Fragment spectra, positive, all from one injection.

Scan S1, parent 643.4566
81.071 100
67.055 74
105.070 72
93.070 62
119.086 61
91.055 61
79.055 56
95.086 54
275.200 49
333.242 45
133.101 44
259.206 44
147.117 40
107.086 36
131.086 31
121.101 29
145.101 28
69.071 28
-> Ion formula C39H63O7+; adduct and structure open. Estimated probability 0.97. Collision energy 27.5.
Annotated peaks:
  67.055 = C5H7+
  69.071 = C5H9+
  79.055 = C6H7+
  81.071 = C6H9+
  91.055 = C7H7+
  93.070 = C7H9+
  95.086 = C7H11+
  105.070 = C8H9+
  107.086 = C8H11+
  119.086 = C9H11+
  121.101 = C9H13+
  131.086 = C10H11+
  133.101 = C10H13+
  145.101 = C11H13+
  147.117 = C11H15+
  259.206 = C18H27O+
  275.200 = C18H27O2+
  333.242 = C21H33O3+

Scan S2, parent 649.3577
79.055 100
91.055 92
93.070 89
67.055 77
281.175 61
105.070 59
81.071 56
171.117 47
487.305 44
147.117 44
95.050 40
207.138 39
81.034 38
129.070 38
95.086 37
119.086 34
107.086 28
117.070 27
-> Ion formula C35H53O11+; adduct and structure open. Estimated probability 0.94. Collision energy 27.5.
Annotated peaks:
  67.055 = C5H7+
  79.055 = C6H7+
  81.034 = C5H5O+
  81.071 = C6H9+
  91.055 = C7H7+
  93.070 = C7H9+
  95.050 = C6H7O+
  95.086 = C7H11+
  105.070 = C8H9+
  107.086 = C8H11+
  117.070 = C9H9+
  119.086 = C9H11+
  129.070 = C10H9+
  147.117 = C11H15+
  171.117 = C13H15+
  207.138 = C13H19O2+
  281.175 = C16H25O4+
  487.305 = C29H43O6+

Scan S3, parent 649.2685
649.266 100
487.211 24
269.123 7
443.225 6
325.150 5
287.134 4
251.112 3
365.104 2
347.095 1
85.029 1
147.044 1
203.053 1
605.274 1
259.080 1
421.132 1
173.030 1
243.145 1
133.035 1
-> No annotation. Collision energy 27.5.

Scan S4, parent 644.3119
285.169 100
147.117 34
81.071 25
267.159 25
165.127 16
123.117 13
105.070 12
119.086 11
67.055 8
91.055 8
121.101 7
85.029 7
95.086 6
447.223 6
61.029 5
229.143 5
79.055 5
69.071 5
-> Ion C27H50NO16+, likely [M+NH4]+ of C27H46O16; structure open. Estimated probability 0.98. Collision energy 27.5.
Annotated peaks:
  61.029 = C2H5O2+
  67.055 = C5H7+
  69.071 = C5H9+
  79.055 = C6H7+
  81.071 = C6H9+
  85.029 = C4H5O2+
  91.055 = C7H7+
  95.086 = C7H11+
  105.070 = C8H9+
  119.086 = C9H11+
  121.101 = C9H13+
  123.117 = C9H15+
  147.117 = C11H15+
  165.127 = C11H17O+
  229.143 = C12H21O4+
  267.159 = C15H23O4+
  285.169 = C15H25O5+
  447.223 = C21H35O10+

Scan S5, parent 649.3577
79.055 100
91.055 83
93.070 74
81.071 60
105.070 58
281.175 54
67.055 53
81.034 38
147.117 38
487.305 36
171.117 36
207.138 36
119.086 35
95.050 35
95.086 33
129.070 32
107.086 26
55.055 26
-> Ion formula C35H53O11+; adduct and structure open. Estimated probability 0.94. Collision energy 27.5.
Annotated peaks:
  55.055 = C4H7+
  67.055 = C5H7+
  79.055 = C6H7+
  81.034 = C5H5O+
  81.071 = C6H9+
  91.055 = C7H7+
  93.070 = C7H9+
  95.050 = C6H7O+
  95.086 = C7H11+
  105.070 = C8H9+
  107.086 = C8H11+
  119.086 = C9H11+
  129.070 = C10H9+
  147.117 = C11H15+
  171.117 = C13H15+
  207.138 = C13H19O2+
  281.175 = C16H25O4+
  487.305 = C29H43O6+

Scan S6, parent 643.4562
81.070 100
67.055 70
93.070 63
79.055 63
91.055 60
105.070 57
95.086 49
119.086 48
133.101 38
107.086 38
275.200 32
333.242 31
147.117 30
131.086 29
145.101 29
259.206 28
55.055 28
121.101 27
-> Ion formula C39H63O7+; adduct and structure open. Estimated probability 0.97. Collision energy 27.5.
Annotated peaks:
  55.055 = C4H7+
  67.055 = C5H7+
  79.055 = C6H7+
  81.070 = C6H9+
  91.055 = C7H7+
  93.070 = C7H9+
  95.086 = C7H11+
  105.070 = C8H9+
  107.086 = C8H11+
  119.086 = C9H11+
  121.101 = C9H13+
  131.086 = C10H11+
  133.101 = C10H13+
  145.101 = C11H13+
  147.117 = C11H15+
  259.206 = C18H27O+
  275.200 = C18H27O2+
  333.242 = C21H33O3+

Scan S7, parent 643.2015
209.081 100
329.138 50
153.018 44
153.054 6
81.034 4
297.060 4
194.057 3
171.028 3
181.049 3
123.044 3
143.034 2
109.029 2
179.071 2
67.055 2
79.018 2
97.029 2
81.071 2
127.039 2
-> Tentative composition C32H35O14+. Estimated probability 0.57. Collision energy 27.5.
Annotated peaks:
  81.034 = C5H5O+
  153.018 = C7H5O4+
  153.054 = C8H9O3+
  209.081 = C11H13O4+
  329.138 = C19H21O5+

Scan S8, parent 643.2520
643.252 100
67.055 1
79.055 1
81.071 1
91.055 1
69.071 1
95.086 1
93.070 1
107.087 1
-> Not annotated. Collision energy 27.5.

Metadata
Source given for the study: Cheniella glauca
Mass spectrometer: Q Exactive
Study: Reference metabolome of Cheniella glauca, several tissues, redundant spectra removed
